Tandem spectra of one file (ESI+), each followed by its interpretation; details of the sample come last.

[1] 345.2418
25-100%: 95.049 [C6H7O+], 123.044 [C7H7O2+], 109.101 [C8H13+], 155.070 [C8H11O3+], 345.242 [precursor], 189.163 [C14H21+], 295.205 [C21H27O+ (loss of CH6O2)], 191.179 [C14H23+], 327.231 [C22H31O2+ (loss of H2O)], 135.117 [C10H15+], 313.216 [C21H29O2+ (loss of CH4O)], 95.085 [C7H11+], 121.101 | 0-25%: 125.060 [C7H9O2+], 81.070 [C6H9+], 107.085 [C8H11+], 67.054 [C5H7+], 201.164 [C15H21+], 231.138 [C15H19O2+], 149.132 [C11H17+], 93.070 [C7H9+], 147.117 [C11H15+]
Call: Composition C22H33O3+; not identified further. Likely class: Prenol lipids. RT = 7.4 min

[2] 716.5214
25-100%: 306.279 [C20H36NO+], 575.502 [C37H67O4+] | 0-25%: 313.273 [C19H37O3+], 282.279 [C18H36NO+], 95.085 [C7H11+], 81.070 [C6H9+], 307.282, 57.070 [C4H9+], 67.054 [C5H7+], 109.101 [C8H13+], 71.086 [C5H11+], 83.085 [C6H11+], 576.506, 69.070 [C5H9+], 85.101 [C6H13+], 123.117 [C9H15+], 337.273 [C21H37O3+], 97.101 [C7H13+]
Call: Level 3: PE 34:2 | C39H74NO8P | [M+H]+. Only the total of carbons and double bonds is known. RT = 7.3 min

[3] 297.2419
25-100%: 279.232 [C18H31O2+ (loss of H2O)], 183.138 [C11H19O2+], 81.070 [C6H9+], 95.085 [C7H11+], 109.101 [C8H13+], 67.054 [C5H7+], 69.070 [C5H9+], 71.086 [C5H11+], 99.080 [C6H11O+], 135.117 [C10H15+], 83.085 [C6H11+], 97.101 [C7H13+], 153.127 [C10H17O+], 107.085 [C8H11+], 261.221 [C18H29O+ (loss of 2 H2O)], 121.101, 93.070 [C7H9+], 125.096 [C8H13O+] | 0-25%: 251.237 [C17H31O+ (loss of CH2O2)], 123.117 [C9H15+], 147.117 [C11H15+], 243.210 [C18H27+ (loss of 3 H2O)]
Call: Composition C18H33O3+; not identified further. RT = 7.1 min

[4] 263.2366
25-100%: 263.237 [precursor], 95.085 [C7H11+], 81.070 [C6H9+], 109.101 [C8H13+], 67.054 [C5H7+], 245.226 [C18H29+ (loss of H2O)], 123.117 [C9H15+] | 0-25%: 121.101, 133.101 [C10H13+], 93.070 [C7H9+], 107.085 [C8H11+], 69.070 [C5H9+], 83.085 [C6H11+], 149.132 [C11H17+], 135.117 [C10H15+], 163.148 [C12H19+], 147.117 [C11H15+], 137.132 [C10H17+], 161.132 [C12H17+], 119.085 [C9H11+], 175.148 [C13H19+ (loss of C5H12O)], 79.054 [C6H7+]
Call: Composition C18H31O+; not identified further. RT = 7.5 min

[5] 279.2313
25-100%: 95.085 [C7H11+], 81.070 [C6H9+], 121.101, 67.054 [C5H7+], 149.023, 135.117 [C10H15+], 109.101 [C8H13+], 107.085 [C8H11+], 93.070 [C7H9+], 279.231 [precursor], 83.085 [C6H11+], 233.226 [C17H29+ (loss of CH2O2)], 69.070 [C5H9+], 149.132 [C11H17+], 167.143 [C11H19O+], 261.221 [C18H29O+ (loss of H2O)] | 0-25%: 123.117 [C9H15+], 79.054 [C6H7+], 137.132 [C10H17+], 243.210 [C18H27+ (loss of 2 H2O)], 97.101 [C7H13+], 57.070 [C4H9+]
Call: Composition C18H31O2+; not identified further. Possibly formed in the source. RT = 7.2 min

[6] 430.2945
25-100%: 214.107 [C10H16NO4+], 412.284 [C26H38NO3+ (loss of H2O)], 170.117 [C9H16NO2+], 182.117 [C10H16NO2+] | 0-25%: 394.273 [C26H36NO2+ (loss of 2 H2O)], 413.287, 430.294 [precursor], 358.237 [C22H32NO3+ (loss of C4H8O)], 340.227 [C22H30NO2+ (loss of C4H10O2)], 161.132 [C12H17+], 316.226 [C20H30NO2+], 196.096 [C10H14NO3+], 215.110, 196.133 [C11H18NO2+], 163.148 [C12H19+], 388.284 [C24H38NO3+ (loss of C2H2O)], 213.163 [C16H21+], 225.163 [C17H21+], 384.289 [C25H38NO2+ (loss of CH2O2)], 243.174 [C17H23O+], 261.185 [C17H25O2+], 119.085 [C9H11+]
Call: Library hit: CCC(C)c1c(O)c(C(=O)C2C3C(C)CC(C)CC3C=CC2C2(C)OC2C)c(O)n1C; C26H39NO4; [M+H]+. A positional isomer or stereoisomer could give the same spectrum. RT = 7.4 min

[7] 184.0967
25-100%: 184.097 [precursor], 139.075 [C8H11O2+ (loss of CH3NO)], 125.060 [C7H9O2+ (loss of C2H5NO)] | 0-25%: 167.070 [C9H11O3+ (loss of NH3)], 166.086 [C9H12NO2+ (loss of H2O)], 157.086 [C8H13O3+ (loss of HCN)], 142.050 [C6H8NO3+ (loss of C3H6)], 142.086 [C7H12NO2+ (loss of C2H2O)], 97.065 [C6H9O+ (loss of C3H5NO2)], 141.054 [C7H9O3+ (loss of C2H5N)], 121.065 [C8H9O+ (loss of CH5NO2)], 81.070 [C6H9+], 121.101, 111.080 [C7H11O+ (loss of C2H3NO2)], 72.081 [C4H10N+], 83.049 [C5H7O+], 124.076 [C7H10NO+ (loss of C2H4O2)], 93.070 [C7H9+ (loss of C2H5NO3)], 167.106, 141.983, 140.079, 125.023
Call: C9H14NO3+; most likely C9H13NO3 as [M+H]+. No structure assigned. RT = 7.4 min.
Chance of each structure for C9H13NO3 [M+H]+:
- 3-Aipta, CC(=O)C1=C(O)C(C(C)C)NC1=O: 0.15
- other: 0.85

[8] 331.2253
25-100%: 313.216 [C21H29O2+ (loss of H2O)], 331.227 [precursor], 109.101 [C8H13+], 191.179 [C14H23+], 141.055 [C7H9O3+], 295.205 [C21H27O+ (loss of 2 H2O)], 123.044 [C7H7O2+], 95.049 [C6H7O+], 135.117 [C10H15+], 189.164 [C14H21+], 121.101, 91.054 [C7H7+], 81.070 [C6H9+], 163.148 [C12H19+], 107.085 [C8H11+], 95.085 [C7H11+] | 0-25%: 221.116 [C13H17O3+], 240.268, 188.055, 149.132 [C11H17+], 304.190, 231.138 [C15H19O2+]
Call: C21H31O3+; most likely C21H30O3 as [M+H]+. No structure assigned. RT = 7.2 min

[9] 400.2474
25-100%: 201.164 [C15H21+], 400.247 [precursor], 196.097 [C10H14NO3+], 145.101 [C11H13+] | 0-25%: 105.070 [C8H9+], 382.237 [C24H32NO3+ (loss of H2O)], 107.085 [C8H11+], 178.086 [C10H12NO2+], 84.044 [C4H6NO+], 159.117 [C12H15+], 188.055, 81.070 [C6H9+], 202.167, 152.034 [C7H6NO3+], 79.054 [C6H7+], 332.185 [C19H26NO4+ (loss of C5H8)], 95.085 [C7H11+], 182.081 [C9H12NO3+], 93.070 [C7H9+], 229.195, 119.085 [C9H11+], 121.101
Call: [M+H]+ of C24H33NO4. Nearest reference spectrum Altersetin, CC=CC=CC1C=CC2CC(C)CCC2C1(C)C(O)=C1C(=O)C(C(C)O)N=C1O; the fit is partial, so an isomer is as likely. Could also be CC=CC=CC1C=CC2CC(C)CCC2C1(C)C(=O)c1c(O)[nH]c(C(C)O)c1O. RT = 7.3 min

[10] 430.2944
25-100%: 214.107 [C10H16NO4+], 412.284 [C26H38NO3+ (loss of H2O)], 170.117 [C9H16NO2+], 182.117 [C10H16NO2+] | 0-25%: 413.287, 394.273 [C26H36NO2+ (loss of 2 H2O)], 430.294 [precursor], 358.237 [C22H32NO3+ (loss of C4H8O)], 161.132 [C12H17+], 271.205, 340.226 [C22H30NO2+ (loss of C4H10O2)], 316.226 [C20H30NO2+], 196.096 [C10H14NO3+], 215.111, 196.133 [C11H18NO2+], 163.148 [C12H19+], 213.163 [C16H21+], 225.163 [C17H21+], 388.284 [C24H38NO3+ (loss of C2H2O)], 384.289 [C25H38NO2+ (loss of CH2O2)], 243.174 [C17H23O+], 129.054
Call: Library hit: CCC(C)c1c(O)c(C(=O)C2C3C(C)CC(C)CC3C=CC2C2(C)OC2C)c(O)n1C; C26H39NO4; [M+H]+. A positional isomer or stereoisomer could give the same spectrum. RT = 7.2 min

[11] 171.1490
25-100%: 171.149 [precursor], 89.071 [C3H9N2O+ (loss of C6H10)], 72.044 [C3H6NO+ (loss of C6H13N)] | 0-25%: 83.085 [C6H11+ (loss of C3H8N2O)], 130.050, 109.101 [C8H13+ (loss of CH6N2O)], 100.112 [C6H14N+ (loss of C3H5NO)], 84.044 [C4H6NO+ (loss of C5H13N)], 67.054 [C5H7+], 102.018, 153.091, 55.054 [C4H7+], 111.044, 57.070 [C4H9+], 111.080 [C7H11O+ (loss of C2H8N2)], 69.070 [C5H9+], 143.086, 81.070 [C6H9+ (loss of C3H10N2O)], 107.085 [C8H11+ (loss of CH8N2O)], 153.054, 93.070, 97.065
Call: C9H19N2O+; most likely C9H18N2O as [M+H]+. No structure assigned. RT = 7.4 min.
Chance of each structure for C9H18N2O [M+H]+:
- 3-Cyclohexyl-1,1-dimethylurea, CN(C)C(=O)NC1CCCCC1: 0.14
- other: 0.86

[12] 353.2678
25-100%: 261.221 [C18H29O+ (loss of C3H8O3)], 95.085 [C7H11+], 81.070 [C6H9+], 67.054 [C5H7+], 121.101, 243.210 [C18H27+], 109.101 [C8H13+], 93.070 [C7H9+], 107.085 [C8H11+], 135.117 [C10H15+], 149.132 [C11H17+], 123.117 [C9H15+], 173.133 [C13H17+] | 0-25%: 163.148 [C12H19+], 79.054 [C6H7+], 145.101 [C11H13+], 161.132 [C12H17+], 159.117 [C12H15+], 147.117 [C11H15+], 133.101 [C10H13+], 131.086 [C10H11+], 353.270 [precursor]
Call: Lipid MG 18:3 (C21H36O4, [M+H]+); chains and positions are not fixed. RT = 7.3 min

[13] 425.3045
25-100%: 425.305 [precursor], 407.294 [C28H39O2+ (loss of H2O)], 69.070 [C5H9+], 185.096 [C13H13O+], 380.388 | 0-25%: 283.169 [C19H23O2+], 83.085 [C6H11+], 81.070 [C6H9+], 173.096 [C12H13O+], 95.085 [C7H11+], 107.085 [C8H11+], 265.158 [C19H21O+], 57.070 [C4H9+], 389.283 [C28H37O+ (loss of 2 H2O)], 109.101 [C8H13+], 239.146, 408.297, 121.101, 89.059, 123.117 [C9H15+], 93.070 [C7H9+], 161.096 [C11H13O+]
Call: Composition C28H41O3+; not identified further. RT = 7.2 min

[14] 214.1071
25-100%: 172.097 [C8H14NO3+ (loss of C2H2O)], 214.107 [precursor] | 0-25%: 57.070 [C4H9+], 85.065 [C5H9O+], 196.096 [C10H14NO3+ (loss of H2O)], 86.096 [C5H12N+], 173.100, 140.034, 154.086
Call: Composition C10H16NO4+; not identified further. RT = 7.4 min

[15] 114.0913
25-100%: 114.091 [precursor] | 0-25%: 69.034 [C4H5O+ (loss of C2H7N)], 69.070 [C5H9+ (loss of CH3NO)], 79.054 [C6H7+ (loss of H2O + NH3)], 96.081 [C6H10N+ (loss of H2O)], 72.081 [C4H10N+ (loss of C2H2O)], 97.065 [C6H9O+ (loss of NH3)], 70.037, 68.049 [C4H6N+ (loss of C2H6O)], 67.029, 70.065 [C4H8N+ (loss of C2H4O)], 55.054 [C4H7+ (loss of C2H5NO)], 86.096 [C5H12N+ (loss of CO)], 70.029 [C3H4NO+ (loss of C3H8)], 53.002 [C3HO+ (loss of C3H11N)], 86.060 [C4H8NO+ (loss of C2H4)], 55.018 [C3H3O+ (loss of C3H9N)], 67.054 [C5H7+ (loss of CH5NO)], 73.065 [C4H9O+ (loss of C2H3N)]
Call: Composition C6H12NO+; not identified further. RT = 7.4 min

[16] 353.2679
25-100%: 261.221 [C18H29O+ (loss of C3H8O3)], 81.070 [C6H9+], 95.085 [C7H11+], 67.054 [C5H7+], 109.101 [C8H13+], 243.210 [C18H27+], 121.101, 353.268 [precursor], 135.117 [C10H15+], 93.070 [C7H9+], 107.085 [C8H11+] | 0-25%: 123.117 [C9H15+], 149.132 [C11H17+], 173.132 [C13H17+], 163.148 [C12H19+], 335.257 [C21H35O3+ (loss of H2O)], 133.101 [C10H13+], 159.117 [C12H15+], 131.085 [C10H11+], 145.101 [C11H13+], 161.132 [C12H17+], 79.054 [C6H7+]
Call: Lipid MG 18:3 (C21H36O4, [M+H]+); chains and positions are not fixed. RT = 7.1 min

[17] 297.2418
25-100%: 81.070 [C6H9+], 95.085 [C7H11+], 279.231 [C18H31O2+ (loss of H2O)], 256.263, 121.101, 67.054 [C5H7+], 71.085 [C5H11+], 83.085 [C6H11+], 135.117 [C10H15+], 107.085 [C8H11+], 233.226 [C17H29+ (loss of CH2O2 + H2O)], 109.101 [C8H13+], 93.070 [C7H9+], 69.070 [C5H9+], 99.080 [C6H11O+], 261.221 [C18H29O+ (loss of 2 H2O)], 97.101 [C7H13+], 57.070 [C4H9+], 149.132 [C11H17+], 147.116 [C11H15+], 123.117 [C9H15+], 85.101 [C6H13+]
Call: Composition C18H33O3+; not identified further. RT = 7.5 min

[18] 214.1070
25-100%: 172.097 [C8H14NO3+ (loss of C2H2O)], 214.107 [precursor] | 0-25%: 57.070 [C4H9+], 85.065 [C5H9O+], 86.096 [C5H12N+], 196.097 [C10H14NO3+ (loss of H2O)], 95.085 [C7H11+], 173.100, 140.034, 81.070
Call: Composition C10H16NO4+; not identified further. RT = 7.2 min

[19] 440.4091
25-100%: 440.409 [precursor], 340.320 [C21H42NO2+], 283.263 [C18H35O2+] | 0-25%: 102.091 [C5H12NO+], 62.060 [C2H8NO+], 300.289 [C18H38NO2+], 341.324, 85.065 [C5H9O+], 123.117 [C9H15+], 284.266, 57.070 [C4H9+], 84.081 [C5H10N+], 81.070 [C6H9+]
Call: C27H54NO3+; most likely C27H53NO3 as [M+H]+. No structure assigned. Likely class: Fatty Acyls. RT = 7.3 min.
Chance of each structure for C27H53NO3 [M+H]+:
- CCCCCCCCCCCCCCCC(=O)OCCN1C(C)(C)CC(O)CC1(C)C (in silico): 0.20
- other: 0.80

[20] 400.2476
25-100%: 201.164 [C15H21+], 196.097 [C10H14NO3+], 400.247 [precursor], 145.101 [C11H13+] | 0-25%: 105.070 [C8H9+], 107.085 [C8H11+], 382.237 [C24H32NO3+ (loss of H2O)], 178.086 [C10H12NO2+], 159.117 [C12H15+], 84.044 [C4H6NO+], 81.070 [C6H9+], 188.055, 95.085 [C7H11+], 202.167, 79.054 [C6H7+], 229.195, 93.070 [C7H9+], 119.085 [C9H11+], 152.070 [C8H10NO2+], 86.096, 152.034 [C7H6NO3+], 109.101 [C8H13+]
Call: Level 3: C24H33NO4 | [M+H]+ | Altersetin or isomer | CC=CC=CC1C=CC2CC(C)CCC2C1(C)C(O)=C1C(=O)C(C(C)O)N=C1O The isomer CC=CC=CC1C=CC2CC(C)CCC2C1(C)C(=O)c1c(O)[nH]c(C(C)O)c1O fits about as well. RT = 7.1 min

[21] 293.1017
25-100%: 257.081 [C15H13O4+ (loss of 2 H2O)], 275.091 [C15H15O5+ (loss of H2O)] | 0-25%: 229.086 [C14H13O3+ (loss of CH2O2 + H2O)], 81.070, 95.085, 258.084, 201.091 [C13H13O2+ (loss of C2H4O4)], 239.070 [C15H11O3+ (loss of 3 H2O)], 213.091 [C14H13O2+ (loss of CH4O4)], 137.060, 67.054, 109.101, 93.070, 123.117, 231.101 [C14H15O3+ (loss of CH2O3)], 211.075 [C14H11O2+ (loss of CH6O4)], 109.065, 293.102 [precursor], 182.081, 95.049, 275.200, 165.127
Call: Tentative: Altenuene (C15H16O6, [M+H]+), COc1cc(O)c2c(c1)C1=CC(O)C(O)CC1(C)OC2=O, or a close isomer. RT = 7.3 min

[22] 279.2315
25-100%: 81.070 [C6H9+], 95.085 [C7H11+], 67.054 [C5H7+], 121.101, 149.023, 279.231 [precursor], 109.101 [C8H13+], 135.117 [C10H15+], 93.070 [C7H9+], 107.085 [C8H11+], 83.085 [C6H11+], 233.226 [C17H29+ (loss of CH2O2)], 69.070 [C5H9+], 149.132 [C11H17+], 123.117 [C9H15+] | 0-25%: 261.221 [C18H29O+ (loss of H2O)], 167.143 [C11H19O+], 137.132 [C10H17+], 97.101 [C7H13+], 79.054 [C6H7+], 243.210 [C18H27+ (loss of 2 H2O)], 57.070 [C4H9+]
Call: Composition C18H31O2+; not identified further. RT = 7.3 min

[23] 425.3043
25-100%: 69.070 [C5H9+], 425.304 [precursor], 407.294 [C28H39O2+ (loss of H2O)], 83.085 [C6H11+], 389.283 [C28H37O+ (loss of 2 H2O)] | 0-25%: 81.070 [C6H9+], 57.070 [C4H9+], 107.085 [C8H11+], 95.085 [C7H11+], 265.158 [C19H21O+], 227.143 [C16H19O+], 380.387, 199.112 [C14H15O+], 281.153 [C19H21O2+], 283.169 [C19H23O2+], 347.273 [C26H35+ (loss of C2H6O3)], 109.101 [C8H13+], 163.148 [C12H19+], 263.143, 121.101, 93.070 [C7H9+], 157.101 [C12H13+]
Call: Composition C28H41O3+; not identified further. RT = 7.4 min

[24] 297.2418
25-100%: 121.101, 95.085 [C7H11+], 81.070 [C6H9+], 233.226 [C17H29+ (loss of CH2O2 + H2O)], 135.117 [C10H15+], 107.085 [C8H11+], 83.085 [C6H11+], 93.070 [C7H9+], 279.232 [C18H31O2+ (loss of H2O)], 67.054 [C5H7+], 109.101 [C8H13+], 69.070 [C5H9+], 167.143 [C11H19O+], 256.263, 261.221 [C18H29O+ (loss of 2 H2O)], 149.132 [C11H17+], 71.085 [C5H11+], 243.211 [C18H27+ (loss of 3 H2O)], 97.101 [C7H13+], 99.080 [C6H11O+] | 0-25%: 137.132 [C10H17+], 79.054 [C6H7+]
Call: Composition C18H33O3+; not identified further. RT = 7.3 min

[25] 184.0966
25-100%: 184.097 [precursor], 139.075 [C8H11O2+ (loss of CH3NO)], 125.060 [C7H9O2+ (loss of C2H5NO)] | 0-25%: 167.070 [C9H11O3+ (loss of NH3)], 166.086 [C9H12NO2+ (loss of H2O)], 157.086 [C8H13O3+ (loss of HCN)], 142.050 [C6H8NO3+ (loss of C3H6)], 142.086 [C7H12NO2+ (loss of C2H2O)], 141.054 [C7H9O3+ (loss of C2H5N)], 97.065 [C6H9O+ (loss of C3H5NO2)], 81.070 [C6H9+], 121.065 [C8H9O+ (loss of CH5NO2)], 121.101, 72.081 [C4H10N+], 124.076 [C7H10NO+ (loss of C2H4O2)], 111.080 [C7H11O+ (loss of C2H3NO2)], 140.079, 83.049 [C5H7O+], 167.106, 93.070 [C7H9+ (loss of C2H5NO3)], 125.023 [C6H5O3+ (loss of C3H9N)], 126.063
Call: C9H14NO3+; most likely C9H13NO3 as [M+H]+. No structure assigned. RT = 7.3 min.
Chance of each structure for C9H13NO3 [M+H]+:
- 3-Aipta, CC(=O)C1=C(O)C(C(C)C)NC1=O: 0.15
- other: 0.85

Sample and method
Species: Alternaria
Instrument: Q Exactive
Preparation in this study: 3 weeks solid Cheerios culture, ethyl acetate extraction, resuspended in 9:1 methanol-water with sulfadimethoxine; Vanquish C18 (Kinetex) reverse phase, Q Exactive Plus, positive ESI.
Material: fungal culture extract
Extract: ethyl acetate
Method: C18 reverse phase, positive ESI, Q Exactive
Time: 3 weeks
Data set: Chemical and Genetic Fungal Diversity
Tags: LCMS, ALTERNARIA
MassIVE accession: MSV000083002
